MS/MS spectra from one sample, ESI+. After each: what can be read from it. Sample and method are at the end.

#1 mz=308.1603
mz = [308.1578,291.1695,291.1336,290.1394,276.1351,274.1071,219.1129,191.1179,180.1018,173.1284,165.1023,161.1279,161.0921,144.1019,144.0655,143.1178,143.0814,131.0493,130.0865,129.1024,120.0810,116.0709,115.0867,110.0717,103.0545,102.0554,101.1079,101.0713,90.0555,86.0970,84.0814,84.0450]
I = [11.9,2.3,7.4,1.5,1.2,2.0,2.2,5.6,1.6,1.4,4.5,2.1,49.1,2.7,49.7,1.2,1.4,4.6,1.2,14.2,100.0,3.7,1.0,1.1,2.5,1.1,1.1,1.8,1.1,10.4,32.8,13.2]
assignment = ["C15H22N3O4+ precursor","","C15H19N2O4+ (loss of NH3)","","C14H18N3O3+ (loss of CH4O)","","C12H15N2O2+ (loss of C3H7NO2)","C11H15N2O+","","","C9H13N2O+","C7H17N2O2+","C6H13N2O3+","C7H14NO2+","C6H10NO3+","C7H15N2O+","","C9H7O+","C6H12NO2+","C6H13N2O+","C8H10N+","","C5H11N2O+","","","","C5H13N2+","C4H9N2O+","C3H8NO2+","C5H12N+","C5H10N+","C4H6NO+"]
Interpretation: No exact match. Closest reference: Phe-Gln, NC(=O)CCC(NC(=O)C(N)Cc1ccccc1)C(=O)O ([M+H]+ 294.1448), shifted by +14.0157 (+CH2). That gives C15H21N3O4 ([M+H]+). Reads as one more CH2 (methylated form or homolog). The link is tentative. tR 171 s.

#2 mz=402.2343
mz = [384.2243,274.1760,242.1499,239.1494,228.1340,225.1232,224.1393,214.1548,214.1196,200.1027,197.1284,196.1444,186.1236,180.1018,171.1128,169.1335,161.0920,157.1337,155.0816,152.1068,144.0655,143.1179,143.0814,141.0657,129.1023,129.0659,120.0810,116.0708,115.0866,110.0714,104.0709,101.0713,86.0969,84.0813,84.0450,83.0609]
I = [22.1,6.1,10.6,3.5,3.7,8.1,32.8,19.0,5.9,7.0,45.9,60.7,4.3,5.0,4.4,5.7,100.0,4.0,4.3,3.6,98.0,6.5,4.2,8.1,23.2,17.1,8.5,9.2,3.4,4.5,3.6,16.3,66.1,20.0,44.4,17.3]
assignment = ["C17H30N5O5+ (loss of H2O)","C12H24N3O4+","C11H20N3O3+","","C10H18N3O3+","C11H17N2O3+","C11H18N3O2+","C10H20N3O2+","","","C10H17N2O2+","C10H18N3O+","","C10H14NO2+","","C9H17N2O+","C6H13N2O3+","","","","C6H10NO3+","","C6H11N2O2+","C6H9N2O2+","C6H13N2O+","C5H9N2O2+","","C5H10NO2+","C5H11N2O+","C5H8N3+","","C4H9N2O+","C5H12N+","C5H10N+","C4H6NO+","C4H7N2+"]
Interpretation: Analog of glutaminylleucyllysine (CC(C)CC(NC(=O)C(N)CCC(N)=O)C(=O)NC(CCCCN)C(=O)O); mass difference +13.9793, +O -H2. So [M+H]+ of C17H31N5O6. The scaffold is a hypothesis. tR 164 s.

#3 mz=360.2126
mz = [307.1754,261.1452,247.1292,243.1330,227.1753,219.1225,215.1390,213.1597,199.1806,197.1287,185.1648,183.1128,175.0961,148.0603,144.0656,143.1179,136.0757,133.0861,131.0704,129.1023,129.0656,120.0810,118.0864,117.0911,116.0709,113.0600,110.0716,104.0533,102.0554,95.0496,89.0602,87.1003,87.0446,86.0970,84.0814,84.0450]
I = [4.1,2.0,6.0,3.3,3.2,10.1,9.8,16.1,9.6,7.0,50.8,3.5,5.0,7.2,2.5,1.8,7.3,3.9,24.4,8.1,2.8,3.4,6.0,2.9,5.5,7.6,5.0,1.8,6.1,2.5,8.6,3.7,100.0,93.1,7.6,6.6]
assignment = ["","","C10H19N2O5+","","","C10H19O5+","C10H19N2O3+","C11H21N2O2+","C11H23N2O+","C10H17N2O2+","C10H21N2O+","","C8H15O4+","C5H10NO4+","","","C8H10NO+","","C6H11O3+","C6H13N2O+","","","C5H12NO2+","","C5H10NO2+","C6H9O2+","C5H8N3+","","C4H8NO2+","","C4H9O2+","","C4H7O2+","C5H12N+","C5H10N+","C4H6NO+"]
Interpretation: Ion C16H30N3O6+, likely [M+H]+ of C16H29N3O6; structure open. tR 179 s.

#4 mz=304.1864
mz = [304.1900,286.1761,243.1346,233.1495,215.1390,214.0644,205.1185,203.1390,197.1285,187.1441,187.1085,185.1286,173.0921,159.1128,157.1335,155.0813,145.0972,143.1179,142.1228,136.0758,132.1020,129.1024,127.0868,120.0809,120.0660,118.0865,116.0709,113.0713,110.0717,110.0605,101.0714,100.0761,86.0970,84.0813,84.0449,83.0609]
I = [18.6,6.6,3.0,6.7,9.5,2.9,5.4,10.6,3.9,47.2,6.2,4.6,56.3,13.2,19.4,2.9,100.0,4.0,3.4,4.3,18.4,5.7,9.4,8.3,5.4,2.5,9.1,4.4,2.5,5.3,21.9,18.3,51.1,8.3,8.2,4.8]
assignment = ["C13H26N3O5+ precursor","C13H24N3O4+ (loss of H2O)","","C10H21N2O4+ (loss of C3H5NO)","C10H19N2O3+ (loss of C3H7NO2)","","C8H17N2O4+ (loss of C5H9NO)","C9H19N2O3+","","C9H19N2O2+","C8H15N2O3+","C9H17N2O2+","C7H13N2O3+","C7H15N2O2+","C8H17N2O+","","","","","C8H10NO+","C6H14NO2+","C6H13N2O+","C6H11N2O+","C8H10N+","C4H10NO3+","","C5H10NO2+","C5H9N2O+","","C6H8NO+","C4H9N2O+","C5H10NO+","C5H12N+","C5H10N+","C4H6NO+","C4H7N2+"]
Interpretation: Ion C13H26N3O5+, likely [M+H]+ of C13H25N3O5; structure open. tR 149 s.

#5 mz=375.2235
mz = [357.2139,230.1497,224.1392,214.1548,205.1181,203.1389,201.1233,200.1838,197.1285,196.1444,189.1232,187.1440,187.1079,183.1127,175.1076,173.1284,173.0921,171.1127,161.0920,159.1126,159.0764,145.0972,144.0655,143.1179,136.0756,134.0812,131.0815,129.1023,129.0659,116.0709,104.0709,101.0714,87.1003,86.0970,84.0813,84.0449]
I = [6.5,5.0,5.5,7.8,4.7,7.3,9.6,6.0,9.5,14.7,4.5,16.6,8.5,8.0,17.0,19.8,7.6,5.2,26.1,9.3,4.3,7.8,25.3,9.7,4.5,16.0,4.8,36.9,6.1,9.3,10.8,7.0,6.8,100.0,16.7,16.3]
assignment = ["C16H29N4O5+ (loss of H2O)","C10H20N3O3+","C11H18N3O2+","C10H20N3O2+","C8H17N2O4+","C9H19N2O3+","C9H17N2O3+","","C10H17N2O2+","C10H18N3O+","C8H17N2O3+","C9H19N2O2+","C8H15N2O3+","C9H15N2O2+","C7H15N2O3+","C8H17N2O2+","C7H13N2O3+","C8H15N2O2+","C6H13N2O3+","C7H15N2O2+","C6H11N2O3+","","C6H10NO3+","C7H15N2O+","C8H10NO+","C5H12NO3+","","C6H13N2O+","C5H9N2O2+","C5H10NO2+","C4H10NO2+","C4H9N2O+","","C5H12N+","C5H10N+","C4H6NO+"]
Interpretation: Ion C16H31N4O6+, likely [M+H]+ of C16H30N4O6; structure open. tR 165 s.

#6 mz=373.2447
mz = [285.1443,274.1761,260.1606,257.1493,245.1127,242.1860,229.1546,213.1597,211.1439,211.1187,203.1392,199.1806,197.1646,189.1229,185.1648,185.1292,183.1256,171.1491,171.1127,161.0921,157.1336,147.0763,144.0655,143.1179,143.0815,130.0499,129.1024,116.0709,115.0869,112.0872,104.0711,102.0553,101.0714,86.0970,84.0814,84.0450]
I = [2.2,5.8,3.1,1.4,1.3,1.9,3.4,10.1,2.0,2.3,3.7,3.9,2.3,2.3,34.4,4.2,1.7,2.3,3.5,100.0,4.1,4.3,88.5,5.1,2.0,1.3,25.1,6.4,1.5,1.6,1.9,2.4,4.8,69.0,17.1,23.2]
assignment = ["","C12H24N3O4+ (loss of C5H9NO)","","","","","","C11H21N2O2+","","","","","","","C10H21N2O+","C9H17N2O2+","","","","C6H13N2O3+","C8H17N2O+","C5H11N2O3+","C6H10NO3+","C7H15N2O+","","","C6H13N2O+","C5H10NO2+","","","","","C4H9N2O+","C5H12N+","C5H10N+","C4H6NO+"]
Interpretation: Ion C17H33N4O5+, likely [M+H]+ of C17H32N4O5; structure open. tR 176 s.

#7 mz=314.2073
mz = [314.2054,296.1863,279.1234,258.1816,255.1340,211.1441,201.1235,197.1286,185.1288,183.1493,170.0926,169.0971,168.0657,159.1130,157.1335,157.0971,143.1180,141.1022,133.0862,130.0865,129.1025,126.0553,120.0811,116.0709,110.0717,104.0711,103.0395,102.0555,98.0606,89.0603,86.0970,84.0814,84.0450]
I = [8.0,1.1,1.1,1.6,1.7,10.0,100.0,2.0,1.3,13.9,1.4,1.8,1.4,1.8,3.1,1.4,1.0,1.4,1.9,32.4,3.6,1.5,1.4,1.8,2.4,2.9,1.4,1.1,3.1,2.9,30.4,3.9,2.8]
assignment = ["C15H28N3O4+ precursor","","","","","C11H19N2O2+","C9H17N2O3+","","","C10H19N2O+","","","","","","","","","","C6H12NO2+","","","","","","","","","","","C5H12N+","",""]
Interpretation: Ion C15H28N3O4+, likely [M+H]+ of C15H27N3O4; structure open. tR 191 s.

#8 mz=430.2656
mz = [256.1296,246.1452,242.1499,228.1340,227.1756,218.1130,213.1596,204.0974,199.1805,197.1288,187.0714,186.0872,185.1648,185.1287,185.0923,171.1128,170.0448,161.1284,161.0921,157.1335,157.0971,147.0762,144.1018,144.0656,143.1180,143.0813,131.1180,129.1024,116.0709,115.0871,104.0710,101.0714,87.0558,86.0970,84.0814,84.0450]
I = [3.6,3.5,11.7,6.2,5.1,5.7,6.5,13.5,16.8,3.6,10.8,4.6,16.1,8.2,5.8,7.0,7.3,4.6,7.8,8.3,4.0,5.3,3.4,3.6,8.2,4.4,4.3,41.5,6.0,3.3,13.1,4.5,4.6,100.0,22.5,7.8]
assignment = ["","","C11H20N3O3+","C10H18N3O3+","C12H23N2O2+","C8H16N3O4+","C11H21N2O2+","C7H14N3O4+","C11H23N2O+","","C7H11N2O4+","C7H12N3O3+","C10H21N2O+","C9H17N2O2+","C8H13N2O3+","C8H15N2O2+","C7H8NO4+","C7H17N2O2+","C6H13N2O3+","C8H17N2O+","C7H13N2O2+","C5H11N2O3+","","","C7H15N2O+","C6H11N2O2+","C6H15N2O+","C6H13N2O+","C5H10NO2+","","C4H10NO2+","C4H9N2O+","C3H7N2O+","C5H12N+","C5H10N+","C4H6NO+"]
Interpretation: Ion C19H36N5O6+, likely [M+H]+ of C19H35N5O6; structure open. tR 180 s.

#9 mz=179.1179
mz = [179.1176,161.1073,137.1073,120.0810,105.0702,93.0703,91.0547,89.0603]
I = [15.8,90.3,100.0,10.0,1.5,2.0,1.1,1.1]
assignment = ["C10H15N2O+ precursor","C10H13N2+ (loss of H2O)","C8H13N2+ (loss of C2H2O)","C8H10N+ (loss of C2H5NO)","","","",""]
Interpretation: Composition C10H15N2O+; not identified further. Likely class: Benzene and substituted derivatives. tR 171 s.

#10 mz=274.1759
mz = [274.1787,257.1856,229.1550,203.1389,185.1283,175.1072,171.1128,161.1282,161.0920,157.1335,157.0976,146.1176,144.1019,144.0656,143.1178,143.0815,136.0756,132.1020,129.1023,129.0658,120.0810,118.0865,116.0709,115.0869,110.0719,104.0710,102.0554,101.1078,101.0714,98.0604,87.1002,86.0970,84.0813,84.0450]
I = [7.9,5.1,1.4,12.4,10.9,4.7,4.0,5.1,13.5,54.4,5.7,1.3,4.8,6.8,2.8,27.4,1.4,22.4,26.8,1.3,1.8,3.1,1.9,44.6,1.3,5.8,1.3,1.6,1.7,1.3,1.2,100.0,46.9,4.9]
assignment = ["C12H24N3O4+ precursor","","","C9H19N2O3+ (loss of C3H5NO)","C9H17N2O2+ (loss of C3H7NO2)","C7H15N2O3+ (loss of C5H9NO)","C8H15N2O2+","C7H17N2O2+","C6H13N2O3+","C8H17N2O+","C7H13N2O2+","","C7H14NO2+","C6H10NO3+","","C6H11N2O2+","","C6H14NO2+","C6H13N2O+","","","","","C5H11N2O+","","C4H10NO2+","","","","","","C5H12N+","C5H10N+","C4H6NO+"]
Interpretation: Ion C12H24N3O4+, likely [M+H]+ of C12H23N3O4; structure open. Likely class: Polypeptides. tR 146 s.
Chance of each structure for C12H23N3O4 [M+H]+: 16% Leu-Ala-Ala, CC(C)CC(N)C(=O)NC(C)C(=O)NC(C)C(=O)O; 15% Ile-Ala-Ala, CCC(C)C(N)C(=O)NC(C)C(=O)NC(C)C(=O)O; 69% other

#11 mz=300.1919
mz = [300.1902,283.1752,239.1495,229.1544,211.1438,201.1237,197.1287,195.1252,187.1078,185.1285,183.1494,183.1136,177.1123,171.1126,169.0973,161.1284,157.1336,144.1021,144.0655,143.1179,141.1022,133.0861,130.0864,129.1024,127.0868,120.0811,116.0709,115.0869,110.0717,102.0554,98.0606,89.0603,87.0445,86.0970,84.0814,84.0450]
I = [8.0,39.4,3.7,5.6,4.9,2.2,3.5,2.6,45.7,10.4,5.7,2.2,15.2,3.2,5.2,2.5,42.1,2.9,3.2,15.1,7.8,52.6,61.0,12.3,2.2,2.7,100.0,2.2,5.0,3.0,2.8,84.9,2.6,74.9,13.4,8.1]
assignment = ["C14H26N3O4+ precursor","","","C11H21N2O3+ (loss of C3H5NO)","C11H19N2O2+ (loss of C3H7NO2)","","","","C8H15N2O3+","C9H17N2O2+","C10H19N2O+","","","","C8H13N2O2+","","C8H17N2O+","","","C7H15N2O+","C7H13N2O+","","C6H12NO2+","C6H13N2O+","","","C5H10NO2+","","C5H8N3+","","","","","C5H12N+","C5H10N+","C4H6NO+"]
Interpretation: Ion C14H26N3O4+, likely [M+H]+ of C14H25N3O4; structure open. tR 186 s.

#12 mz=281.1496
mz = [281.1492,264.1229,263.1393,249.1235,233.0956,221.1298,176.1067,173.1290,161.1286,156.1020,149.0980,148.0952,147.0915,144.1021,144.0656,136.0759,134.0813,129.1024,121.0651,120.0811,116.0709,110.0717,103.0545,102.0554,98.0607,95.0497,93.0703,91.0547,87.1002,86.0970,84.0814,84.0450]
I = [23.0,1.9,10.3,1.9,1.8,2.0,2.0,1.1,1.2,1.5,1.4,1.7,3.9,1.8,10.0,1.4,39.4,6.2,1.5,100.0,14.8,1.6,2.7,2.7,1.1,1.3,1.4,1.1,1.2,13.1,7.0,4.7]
assignment = ["C14H21N2O4+ precursor","","C14H19N2O3+ (loss of H2O)","","","","","","","","","","","","C6H10NO3+","","C5H12NO3+","C6H13N2O+","","C8H10N+","C5H10NO2+","","","","","","","","","C5H12N+","C5H10N+","C4H6NO+"]
Interpretation: Ion C14H21N2O4+, likely [M+H]+ of C14H20N2O4; structure open. Likely class: Carboxylic acids and derivatives. tR 184 s.
Chance of each structure for C14H20N2O4 [M+H]+: 21% COC(=O)C(NC(=O)C(N)Cc1ccccc1)C(C)O (in silico); 79% other

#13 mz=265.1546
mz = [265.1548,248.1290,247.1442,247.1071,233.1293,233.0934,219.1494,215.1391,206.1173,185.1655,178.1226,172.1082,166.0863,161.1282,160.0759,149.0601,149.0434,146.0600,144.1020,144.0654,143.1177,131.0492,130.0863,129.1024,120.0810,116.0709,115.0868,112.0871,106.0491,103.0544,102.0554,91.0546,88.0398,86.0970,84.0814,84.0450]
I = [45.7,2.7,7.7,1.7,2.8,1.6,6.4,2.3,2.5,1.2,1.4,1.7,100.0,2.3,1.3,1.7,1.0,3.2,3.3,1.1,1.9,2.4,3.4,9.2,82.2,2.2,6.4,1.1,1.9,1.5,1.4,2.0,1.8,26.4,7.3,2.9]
assignment = ["C14H21N2O3+ precursor","","C14H19N2O2+ (loss of H2O)","","","","C13H19N2O+ (loss of CH2O2)","","","","","","C9H12NO2+ (loss of C5H9NO)","","","","","","","","","","","C6H13N2O+","C8H10N+","","C5H11N2O+","","","","","","","C5H12N+","C5H10N+",""]
Interpretation: Ion C14H21N2O3+, likely [M+H]+ of C14H20N2O3; structure open. Likely class: Carboxylic acids and derivatives. tR 196 s.

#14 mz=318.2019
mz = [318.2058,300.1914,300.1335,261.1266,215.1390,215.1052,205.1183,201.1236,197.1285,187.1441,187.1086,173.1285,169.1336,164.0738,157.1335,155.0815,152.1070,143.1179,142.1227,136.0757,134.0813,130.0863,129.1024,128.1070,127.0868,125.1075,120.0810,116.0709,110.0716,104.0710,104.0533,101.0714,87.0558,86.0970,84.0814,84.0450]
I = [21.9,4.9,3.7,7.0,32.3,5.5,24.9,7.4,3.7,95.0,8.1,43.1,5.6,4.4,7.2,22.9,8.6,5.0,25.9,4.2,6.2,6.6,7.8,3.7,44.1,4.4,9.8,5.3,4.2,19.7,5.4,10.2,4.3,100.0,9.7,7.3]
assignment = ["C14H28N3O5+ precursor","C14H26N3O4+ (loss of H2O)","","","C10H19N2O3+","","C8H17N2O4+","C9H17N2O3+","","C9H19N2O2+","C8H15N2O3+","C8H17N2O2+","C9H17N2O+","","C8H17N2O+","C7H11N2O2+","C9H14NO+","C7H15N2O+","C8H16NO+","C8H10NO+","C5H12NO3+","C6H12NO2+","C6H13N2O+","","C6H11N2O+","C7H13N2+","C8H10N+","C5H10NO2+","C5H8N3+","C4H10NO2+","","C4H9N2O+","C3H7N2O+","C5H12N+","C5H10N+","C4H6NO+"]
Interpretation: Ion C14H28N3O5+, likely [M+H]+ of C14H27N3O5; structure open. tR 178 s.

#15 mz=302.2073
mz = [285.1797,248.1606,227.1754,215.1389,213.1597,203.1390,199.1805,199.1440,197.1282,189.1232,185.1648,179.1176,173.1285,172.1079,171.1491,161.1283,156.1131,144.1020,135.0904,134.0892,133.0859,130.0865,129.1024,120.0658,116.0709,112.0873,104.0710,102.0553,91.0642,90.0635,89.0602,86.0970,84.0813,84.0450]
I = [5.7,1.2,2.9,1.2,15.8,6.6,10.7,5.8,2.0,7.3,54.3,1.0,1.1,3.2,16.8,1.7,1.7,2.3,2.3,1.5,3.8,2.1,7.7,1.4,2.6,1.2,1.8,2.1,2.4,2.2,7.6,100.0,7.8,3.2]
assignment = ["","","","","C11H21N2O2+ (loss of C3H7NO2)","C9H19N2O3+ (loss of C5H9NO)","C11H23N2O+","C10H19N2O2+","","C8H17N2O3+","C10H21N2O+","","","","C9H19N2O+","","","","","","","","C6H13N2O+","","","","","","","","","C5H12N+","C5H10N+",""]
Interpretation: Ion C14H28N3O4+, likely [M+H]+ of C14H27N3O4; structure open. Likely class: Polypeptides. tR 173 s.

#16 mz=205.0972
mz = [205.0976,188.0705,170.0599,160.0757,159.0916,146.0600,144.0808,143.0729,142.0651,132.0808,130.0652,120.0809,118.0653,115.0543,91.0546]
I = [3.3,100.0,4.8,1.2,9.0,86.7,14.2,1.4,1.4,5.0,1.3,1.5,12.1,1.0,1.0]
assignment = ["C11H13N2O2+ precursor","C11H10NO2+ (loss of NH3)","C11H8NO+ (loss of H2O + NH3)","C10H10NO+ (loss of CH3NO)","C10H11N2+ (loss of CH2O2)","C9H8NO+ (loss of C2H5NO)","C10H10N+ (loss of CH3NO2)","","C10H8N+ (loss of CH5NO2)","C9H10N+ (loss of C2H3NO2)","C9H8N+ (loss of C2H5NO2)","","C8H8N+ (loss of C3H5NO2)","C9H7+ (loss of C2H6N2O2)","C7H7+"]
Interpretation: Neutral formula C11H12N2O2 ([M+H]+); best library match Tryptophan, SMILES NC(Cc1c[nH]c2ccccc12)C(=O)O. Could also be O=C(O)CNCc1c[nH]c2ccccc12. Compound class: Indoles and derivatives. tR 154 s.

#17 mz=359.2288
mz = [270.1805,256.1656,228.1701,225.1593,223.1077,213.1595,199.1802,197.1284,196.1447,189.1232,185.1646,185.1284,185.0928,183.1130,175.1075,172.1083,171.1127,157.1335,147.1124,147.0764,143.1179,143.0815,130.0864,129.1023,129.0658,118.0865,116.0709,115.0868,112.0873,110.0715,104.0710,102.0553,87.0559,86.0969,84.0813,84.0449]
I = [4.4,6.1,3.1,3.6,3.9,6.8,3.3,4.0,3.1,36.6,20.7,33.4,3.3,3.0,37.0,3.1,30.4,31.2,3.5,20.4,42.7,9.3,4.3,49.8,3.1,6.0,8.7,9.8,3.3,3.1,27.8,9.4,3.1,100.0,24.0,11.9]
assignment = ["C13H24N3O3+ (loss of C3H7NO2)","C12H22N3O3+","","","","C11H21N2O2+","","C10H17N2O2+","","C8H17N2O3+","C10H21N2O+","C9H17N2O2+","","","C7H15N2O3+","","C8H15N2O2+","C8H17N2O+","","C5H11N2O3+","C7H15N2O+","C6H11N2O2+","C6H12NO2+","C6H13N2O+","","C5H12NO2+","C5H10NO2+","C5H11N2O+","","","C4H10NO2+","C4H8NO2+","","C5H12N+","C5H10N+","C4H6NO+"]
Interpretation: Ion C16H31N4O5+, likely [M+H]+ of C16H30N4O5; structure open. Likely class: Polypeptides. tR 166 s.

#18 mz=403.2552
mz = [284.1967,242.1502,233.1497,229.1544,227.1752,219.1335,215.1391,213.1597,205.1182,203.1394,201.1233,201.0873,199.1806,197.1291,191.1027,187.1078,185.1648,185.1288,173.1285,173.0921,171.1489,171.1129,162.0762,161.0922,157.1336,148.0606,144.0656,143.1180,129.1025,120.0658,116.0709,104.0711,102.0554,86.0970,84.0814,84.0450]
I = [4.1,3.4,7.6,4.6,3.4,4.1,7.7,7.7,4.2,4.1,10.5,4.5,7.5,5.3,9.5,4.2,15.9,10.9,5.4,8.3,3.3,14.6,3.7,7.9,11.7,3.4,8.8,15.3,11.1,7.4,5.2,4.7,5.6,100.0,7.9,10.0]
assignment = ["C14H26N3O3+","","C10H21N2O4+","C11H21N2O3+","","C9H19N2O4+","C10H19N2O3+","C11H21N2O2+","C8H17N2O4+","C9H19N2O3+","C9H17N2O3+","C8H13N2O4+","C11H23N2O+","C10H17N2O2+","C7H15N2O4+","C8H15N2O3+","C10H21N2O+","C9H17N2O2+","C8H17N2O2+","C7H13N2O3+","","C8H15N2O2+","","C6H13N2O3+","C8H17N2O+","","C6H10NO3+","C7H15N2O+","C6H13N2O+","C4H10NO3+","C5H10NO2+","C4H10NO2+","C4H8NO2+","C5H12N+","C5H10N+","C4H6NO+"]
Interpretation: Ion C18H35N4O6+, likely [M+H]+ of C18H34N4O6; structure open. tR 168 s.

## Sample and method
Source given for the study: environmental samples
MS platform: Q Exactive
Study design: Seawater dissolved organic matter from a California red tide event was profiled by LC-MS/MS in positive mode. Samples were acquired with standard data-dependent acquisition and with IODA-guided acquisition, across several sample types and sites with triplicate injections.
Method: IODA acquisition, positive mode
Material: seawater dissolved organic matter
Title: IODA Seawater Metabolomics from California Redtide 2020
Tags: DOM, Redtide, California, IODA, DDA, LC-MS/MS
